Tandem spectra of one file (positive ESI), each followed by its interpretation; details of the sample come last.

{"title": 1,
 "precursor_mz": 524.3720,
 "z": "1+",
 "peaks": [[524.3715, 146, "precursor"], [506.3598, 73, "C26H53NO6P+ loss of H2O"], [184.0732, 1000, "C5H15NO4P+"], [124.9998, 55, "C2H6O4P+"], [104.1069, 636, "C5H14NO+"], [86.0963, 133, "C5H12N+"], [60.0808, 36]]}
Call: [M+H]+ of LPC 18:0, C26H54NO7P (rule-based lipid annotation). Retention 7.9 min.

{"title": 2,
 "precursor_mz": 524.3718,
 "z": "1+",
 "peaks": [[524.3697, 108, "precursor"], [506.3595, 77, "C26H53NO6P+ loss of H2O"], [341.3044, 34], [184.0732, 1000, "C5H15NO4P+"], [104.1068, 805, "C5H14NO+"], [86.0962, 128, "C5H12N+"], [60.0808, 35]]}
Call: lysophosphatidylcholine; LPC 18:0; C26H54NO7P; [M+H]+. Retention 8.0 min.

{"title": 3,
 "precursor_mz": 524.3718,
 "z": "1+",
 "peaks": [[524.3672, 119, "precursor"], [506.3594, 106, "C26H53NO6P+ loss of H2O"], [184.0734, 1000, "C5H15NO4P+"], [104.1069, 788, "C5H14NO+"], [86.0964, 73, "C5H12N+"], [66.9674, 50], [65.0757, 46], [60.0809, 84, "C3H10N+"]]}
Call: Fragments are those of a lysophosphatidylcholine. Mass fits LPC 18:0, C26H54NO7P, as [M+H]+. Retention 8.5 min.

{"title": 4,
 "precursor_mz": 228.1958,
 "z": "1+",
 "peaks": [[228.1954, 94, "precursor"], [217.8119, 69], [193.1588, 216, "C13H21O+ loss of H2O + NH3"], [175.1478, 668, "C13H19+ loss of 2 H2O + NH3"], [151.1486, 108, "C11H19+ loss of C2H7NO2"], [137.0959, 107], [133.1010, 214, "C10H13+ loss of C3H13NO2"], [121.1018, 73, "C9H13+"], [119.0850, 136, "C9H11+"], [111.0805, 94, "C7H11O+"], [109.1009, 673, "C8H13+"], [105.0702, 75, "C8H9+"], [97.1008, 332, "C7H13+"], [97.0647, 73, "C6H9O+"], [95.0854, 1000, "C7H11+"], [93.0698, 115, "C7H9+"], [85.0648, 68, "C5H9O+"], [83.0854, 434, "C6H11+"], [81.0699, 526, "C6H9+"], [69.0699, 165, "C5H9+"], [67.0542, 285, "C5H7+"], [55.0543, 113, "C4H7+"]]}
Call: Composition C13H26NO2+; not identified further. Retention 9.4 min.

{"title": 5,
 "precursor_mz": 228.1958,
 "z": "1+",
 "peaks": [[211.1689, 132, "C13H23O2+ loss of NH3"], [193.1589, 378, "C13H21O+ loss of H2O + NH3"], [175.1479, 698, "C13H19+ loss of 2 H2O + NH3"], [151.1476, 118, "C11H19+ loss of C2H7NO2"], [149.1329, 96, "C11H17+ loss of C2H9NO2"], [147.1169, 113, "C11H15+ loss of C2H11NO2"], [137.0967, 85], [133.1011, 264, "C10H13+ loss of C3H13NO2"], [123.1163, 99, "C9H15+"], [119.0851, 95, "C9H11+"], [111.0800, 95, "C7H11O+"], [109.1012, 602, "C8H13+"], [97.1011, 389, "C7H13+"], [97.0646, 107, "C6H9O+"], [95.0854, 1000, "C7H11+"], [93.0695, 148, "C7H9+"], [85.0645, 74, "C5H9O+"], [83.0853, 446, "C6H11+"], [81.0698, 360, "C6H9+"], [69.0700, 130, "C5H9+"], [67.0543, 171, "C5H7+"], [55.0544, 130, "C4H7+"]]}
Call: Composition C13H26NO2+; not identified further. Retention 10.4 min.

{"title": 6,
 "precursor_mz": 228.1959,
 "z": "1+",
 "peaks": [[228.1959, 92, "precursor"], [193.1588, 269, "C13H21O+ loss of H2O + NH3"], [175.1482, 737, "C13H19+ loss of 2 H2O + NH3"], [133.1010, 196, "C10H13+ loss of C3H13NO2"], [123.1167, 96, "C9H15+"], [119.0852, 120, "C9H11+"], [109.1012, 585, "C8H13+"], [105.0699, 74, "C8H9+"], [97.1011, 309, "C7H13+"], [97.0648, 84, "C6H9O+"], [95.0854, 1000, "C7H11+"], [93.0698, 99, "C7H9+"], [83.0854, 350, "C6H11+"], [81.0696, 404, "C6H9+"], [77.9033, 79], [71.0491, 91, "C4H7O+"], [69.0699, 265, "C5H9+"], [67.0542, 345, "C5H7+"], [59.9770, 81], [57.9805, 78], [55.8943, 81], [55.0543, 135, "C4H7+"]]}
Call: Composition C13H26NO2+; not identified further. Retention 9.7 min.

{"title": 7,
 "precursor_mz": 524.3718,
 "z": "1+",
 "peaks": [[524.3704, 103, "precursor"], [506.3584, 79, "C26H53NO6P+ loss of H2O"], [341.3035, 52, "C21H41O3+"], [259.1133, 33], [184.0733, 1000, "C5H15NO4P+"], [124.9993, 47, "C2H6O4P+"], [104.1068, 690, "C5H14NO+"], [102.8770, 30], [86.0962, 101, "C5H12N+"]]}
Call: [M+H]+ of LPC 18:0, C26H54NO7P (rule-based lipid annotation). Retention 7.8 min.

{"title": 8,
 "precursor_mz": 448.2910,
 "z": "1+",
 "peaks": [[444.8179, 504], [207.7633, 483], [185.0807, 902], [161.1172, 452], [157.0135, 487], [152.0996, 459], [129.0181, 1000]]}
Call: No confident match or formula. Retention 8.5 min.

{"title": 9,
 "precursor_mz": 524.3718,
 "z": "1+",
 "peaks": [[524.3708, 119, "precursor"], [506.3575, 44, "C26H53NO6P+ loss of H2O"], [341.3041, 40, "C21H41O3+"], [184.0732, 1000, "C5H15NO4P+"], [124.9993, 37], [104.1068, 734, "C5H14NO+"], [86.0962, 113, "C5H12N+"]]}
Call: [M+H]+ of LPC 18:0, C26H54NO7P (rule-based lipid annotation). Retention 8.3 min.

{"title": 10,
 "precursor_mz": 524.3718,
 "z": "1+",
 "peaks": [[524.3690, 125, "precursor"], [506.3609, 73, "C26H53NO6P+ loss of H2O"], [341.3031, 42, "C21H41O3+"], [184.0733, 1000, "C5H15NO4P+"], [124.9998, 54, "C2H6O4P+"], [104.1069, 806, "C5H14NO+"], [86.0963, 127, "C5H12N+"], [60.0809, 33]]}
Call: Level 3: LPC 18:0 | C26H54NO7P | [M+H]+. Retention 8.1 min.

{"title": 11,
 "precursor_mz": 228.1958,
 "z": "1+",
 "peaks": [[228.1940, 112, "precursor"], [211.1689, 96, "C13H23O2+ loss of NH3"], [193.1587, 313, "C13H21O+ loss of H2O + NH3"], [175.1478, 728, "C13H19+ loss of 2 H2O + NH3"], [151.1488, 82, "C11H19+ loss of C2H7NO2"], [151.1108, 92, "C10H15O+ loss of C3H11NO"], [149.1318, 77, "C11H17+ loss of C2H9NO2"], [147.1164, 165, "C11H15+ loss of C2H11NO2"], [133.1010, 247, "C10H13+ loss of C3H13NO2"], [119.0857, 92, "C9H11+"], [111.0803, 103, "C7H11O+"], [109.1010, 710, "C8H13+"], [97.8950, 69], [97.1010, 300, "C7H13+"], [95.0854, 1000, "C7H11+"], [93.0698, 85, "C7H9+"], [91.0536, 75, "C7H7+"], [83.0853, 497, "C6H11+"], [81.0698, 469, "C6H9+"], [69.0698, 236, "C5H9+"], [67.0542, 290, "C5H7+"], [55.0544, 285, "C4H7+"]]}
Call: Composition C13H26NO2+; not identified further. Likely class: Fatty Acyls. Retention 10.5 min.

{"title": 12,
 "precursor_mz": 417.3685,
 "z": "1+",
 "peaks": [[228.1955, 598, "C13H26NO2+"], [131.0845, 523, "C10H11+"], [121.1005, 508, "C9H13+"], [95.0860, 1000, "C7H11+"], [81.0697, 995, "C6H9+"]]}
Call: Precursor ion composition C23H49N2O4+; no structure assigned. Retention 9.5 min.

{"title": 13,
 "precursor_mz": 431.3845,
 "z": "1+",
 "peaks": [[393.7751, 239], [342.0381, 220], [228.1961, 430, "C13H26NO2+"], [193.1588, 213, "C13H21O+"], [175.1486, 307, "C13H19+"], [173.1320, 456, "C13H17+"], [112.9335, 169], [109.1012, 448, "C8H13+"], [107.0855, 416, "C8H11+"], [97.1008, 244, "C7H13+"], [95.0854, 1000, "C7H11+"], [93.0700, 271, "C7H9+"], [91.9920, 280], [83.0857, 284, "C6H11+"], [81.0700, 962, "C6H9+"], [67.0544, 246, "C5H7+"], [55.0543, 185, "C4H7+"]]}
Call: Level 4: C24H51N2O4+. Retention 9.8 min.

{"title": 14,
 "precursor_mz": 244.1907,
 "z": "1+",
 "peaks": [[214.2548, 208], [198.1841, 183, "C12H24NO+ loss of CH2O2"], [181.1585, 652, "C12H21O+ loss of CH5NO2"], [177.1833, 197], [163.1477, 835, "C12H19+ loss of CH7NO3"], [121.1012, 567, "C9H13+"], [111.0801, 261, "C7H11O+"], [109.1010, 268, "C8H13+"], [107.0854, 441, "C8H11+"], [97.1011, 879, "C7H13+"], [95.0855, 709, "C7H11+"], [93.0698, 447, "C7H9+"], [83.0854, 817, "C6H11+"], [81.0700, 1000, "C6H9+"], [69.0700, 454, "C5H9+"], [67.0542, 298, "C5H7+"], [55.0544, 264, "C4H7+"]]}
Call: C13H26NO3+; most likely C13H25NO3 as [M+H]+. No structure assigned. Likely class: Fatty Acyls. Retention 10.3 min.
Chance of each structure for C13H25NO3 [M+H]+: 13-amino-13-oxotridecanoic acid, NC(=O)CCCCCCCCCCCC(=O)O (in silico) 13%; other 87%

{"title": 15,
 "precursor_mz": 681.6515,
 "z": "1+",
 "peaks": [[645.6268, 509, "C42H81N2O2+ loss of 2 H2O"], [596.5867, 57], [422.8278, 58], [381.3835, 1000, "C24H49N2O+"], [364.3564, 191, "C24H46NO+"], [355.3875, 71], [303.0256, 55], [169.0425, 52], [114.8969, 47], [100.1120, 379, "C6H14N+"], [99.9358, 50], [66.9346, 45]]}
Call: C42H85N2O4+; most likely C42H84N2O4 as [M+H]+. No structure assigned. Retention 7.9 min.
Chance of each structure for C42H84N2O4 [M+H]+: CCCCCCC(O)CCCCCCCCCCC(=O)NCCCCCCNC(=O)CCCCCCCCCCC(O)CCCCCC 57%; other 43%

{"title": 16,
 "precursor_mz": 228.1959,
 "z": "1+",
 "peaks": [[228.1963, 161, "precursor"], [211.1881, 92], [211.1688, 155, "C13H23O2+ loss of NH3"], [193.1589, 277, "C13H21O+ loss of H2O + NH3"], [175.1481, 791, "C13H19+ loss of 2 H2O + NH3"], [151.1485, 118, "C11H19+ loss of C2H7NO2"], [147.1174, 99, "C11H15+ loss of C2H11NO2"], [133.1014, 265, "C10H13+ loss of C3H13NO2"], [123.1170, 86, "C9H15+"], [119.0853, 169, "C9H11+"], [111.1172, 87, "C8H15+"], [109.1011, 589, "C8H13+"], [105.0696, 85, "C8H9+"], [97.1012, 289, "C7H13+"], [97.0650, 92, "C6H9O+"], [95.0854, 1000, "C7H11+"], [93.0699, 102, "C7H9+"], [83.0855, 518, "C6H11+"], [81.0698, 475, "C6H9+"], [69.0698, 162, "C5H9+"], [67.0542, 243, "C5H7+"], [55.0544, 99, "C4H7+"]]}
Call: Composition C13H26NO2+; not identified further. Likely class: Fatty Acyls. Retention 9.6 min.

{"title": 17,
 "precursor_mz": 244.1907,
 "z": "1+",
 "peaks": [[215.2503, 250], [181.1587, 559, "C12H21O+ loss of CH5NO2"], [163.1478, 832, "C12H19+ loss of CH7NO3"], [157.0630, 194], [121.1007, 226, "C9H13+"], [111.0803, 230, "C7H11O+"], [107.0854, 359, "C8H11+"], [105.0702, 225, "C8H9+"], [97.1011, 754, "C7H13+"], [95.0852, 361, "C7H11+"], [93.0700, 292, "C7H9+"], [85.0650, 218, "C5H9O+"], [83.0855, 1000, "C6H11+"], [81.0698, 548, "C6H9+"], [79.0541, 228, "C6H7+"], [69.0738, 138], [69.0698, 701, "C5H9+"], [67.0542, 281, "C5H7+"], [55.0545, 242, "C4H7+"]]}
Call: Composition C13H26NO3+; not identified further. Retention 10.4 min.

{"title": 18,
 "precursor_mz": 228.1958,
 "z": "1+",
 "peaks": [[228.1951, 88, "precursor"], [211.1676, 100], [205.2527, 81], [193.1586, 210, "C13H21O+ loss of H2O + NH3"], [175.1480, 676, "C13H19+ loss of 2 H2O + NH3"], [151.1478, 96, "C11H19+ loss of C2H7NO2"], [147.1162, 121, "C11H15+ loss of C2H11NO2"], [133.1011, 197, "C10H13+ loss of C3H13NO2"], [123.1171, 92, "C9H15+"], [119.0858, 109, "C9H11+"], [111.0804, 95, "C7H11O+"], [109.1011, 511, "C8H13+"], [107.0852, 92, "C8H11+"], [97.1010, 245, "C7H13+"], [95.0854, 1000, "C7H11+"], [93.0698, 118, "C7H9+"], [83.0855, 406, "C6H11+"], [81.0697, 373, "C6H9+"], [71.0493, 127, "C4H7O+"], [69.0699, 134, "C5H9+"], [67.0542, 183, "C5H7+"], [55.0543, 165, "C4H7+"]]}
Call: Composition C13H26NO2+; not identified further. Retention 10.2 min.

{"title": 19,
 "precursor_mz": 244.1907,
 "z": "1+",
 "peaks": [[181.1581, 766, "C12H21O+ loss of CH5NO2"], [163.1479, 933, "C12H19+ loss of CH7NO3"], [131.0859, 275, "C10H11+"], [121.1011, 447, "C9H13+"], [107.0854, 392, "C8H11+"], [97.1011, 831, "C7H13+"], [95.0854, 658, "C7H11+"], [93.0698, 396, "C7H9+"], [83.0855, 1000, "C6H11+"], [82.9188, 243], [81.0698, 909, "C6H9+"], [79.0542, 352, "C6H7+"], [69.0699, 585, "C5H9+"], [55.0544, 304, "C4H7+"]]}
Call: Composition C13H26NO3+; not identified further. Retention 10.5 min.

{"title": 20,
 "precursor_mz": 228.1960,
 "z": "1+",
 "peaks": [[228.1962, 167, "precursor"], [211.1684, 93, "C13H23O2+ loss of NH3"], [210.1847, 98, "C13H24NO+ loss of H2O"], [197.1184, 98], [193.1582, 257, "C13H21O+ loss of H2O + NH3"], [175.1475, 691, "C13H19+ loss of 2 H2O + NH3"], [173.9625, 92], [151.1481, 111, "C11H19+ loss of C2H7NO2"], [147.1171, 108, "C11H15+ loss of C2H11NO2"], [123.1169, 108, "C9H15+"], [119.0857, 117, "C9H11+"], [109.1010, 567, "C8H13+"], [97.1010, 344, "C7H13+"], [95.0855, 1000, "C7H11+"], [83.0854, 411, "C6H11+"], [81.0697, 458, "C6H9+"], [69.0698, 253, "C5H9+"], [67.0542, 328, "C5H7+"], [65.8949, 74], [55.0546, 161, "C4H7+"]]}
Call: Composition C13H26NO2+; not identified further. Retention 9.2 min.

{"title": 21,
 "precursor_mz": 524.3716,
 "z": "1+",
 "peaks": [[524.3733, 133, "precursor"], [514.1519, 31], [506.3620, 78, "C26H53NO6P+ loss of H2O"], [393.8470, 31], [184.0733, 1000, "C5H15NO4P+"], [124.9998, 67, "C2H6O4P+"], [104.1069, 648, "C5H14NO+"], [86.0963, 146, "C5H12N+"], [60.0809, 64, "C3H10N+"]]}
Call: LPC 18:0, C26H54NO7P, [M+H]+; lysophosphatidylcholine by its class-specific fragments. Retention 8.4 min.

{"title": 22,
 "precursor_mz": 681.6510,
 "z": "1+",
 "peaks": [[645.6283, 490, "C42H81N2O2+ loss of 2 H2O"], [381.3834, 1000, "C24H49N2O+"], [364.3564, 218, "C24H46NO+"], [117.1386, 94, "C6H17N2+"], [100.1120, 455, "C6H14N+"]]}
Call: Composition C42H85N2O4+; not identified further. Retention 9.9 min.

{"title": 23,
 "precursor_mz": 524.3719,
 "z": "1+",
 "peaks": [[524.3700, 75, "precursor"], [506.3632, 47], [184.0734, 1000, "C5H15NO4P+"], [125.0001, 38], [104.1069, 561, "C5H14NO+"], [86.0962, 117, "C5H12N+"]]}
Call: LPC 18:0, C26H54NO7P, [M+H]+; lysophosphatidylcholine by its class-specific fragments. Retention 7.7 min.

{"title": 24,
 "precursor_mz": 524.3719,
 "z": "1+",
 "peaks": [[524.3698, 118, "precursor"], [506.3581, 52, "C26H53NO6P+ loss of H2O"], [304.0952, 33], [184.0732, 1000, "C5H15NO4P+"], [124.9990, 43, "C2H6O4P+"], [104.1068, 613, "C5H14NO+"], [86.0963, 107, "C5H12N+"], [60.0808, 31]]}
Call: [M+H]+ of LPC 18:0, C26H54NO7P (rule-based lipid annotation). Retention 7.6 min.

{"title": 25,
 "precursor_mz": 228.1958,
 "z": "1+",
 "peaks": [[228.1954, 108, "precursor"], [211.1685, 98, "C13H23O2+ loss of NH3"], [193.1588, 206, "C13H21O+ loss of H2O + NH3"], [175.1477, 563, "C13H19+ loss of 2 H2O + NH3"], [151.1481, 91, "C11H19+ loss of C2H7NO2"], [151.1118, 83, "C10H15O+ loss of C3H11NO"], [147.1167, 92, "C11H15+ loss of C2H11NO2"], [133.1009, 113, "C10H13+ loss of C3H13NO2"], [125.0957, 96, "C8H13O+"], [121.1009, 128, "C9H13+"], [119.0852, 118, "C9H11+"], [111.0800, 94, "C7H11O+"], [109.1011, 646, "C8H13+"], [97.1008, 303, "C7H13+"], [97.0643, 90, "C6H9O+"], [95.0854, 1000, "C7H11+"], [93.0697, 100, "C7H9+"], [83.0855, 447, "C6H11+"], [81.0697, 418, "C6H9+"], [69.0697, 159, "C5H9+"], [67.0542, 223, "C5H7+"], [55.0544, 109, "C4H7+"]]}
Call: Composition C13H26NO2+; not identified further. Retention 9.5 min.

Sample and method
Species: Homo sapiens
Acquired on: Thermo Q Exactive Orbitrap
Preparation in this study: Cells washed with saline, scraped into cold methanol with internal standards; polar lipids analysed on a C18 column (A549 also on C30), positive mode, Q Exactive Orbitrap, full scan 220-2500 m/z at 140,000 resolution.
This injection: method: reversed phase C30, positive mode; material: lung cancer cells; strain: A549; genotype: wild type; time: 24 hours
Study: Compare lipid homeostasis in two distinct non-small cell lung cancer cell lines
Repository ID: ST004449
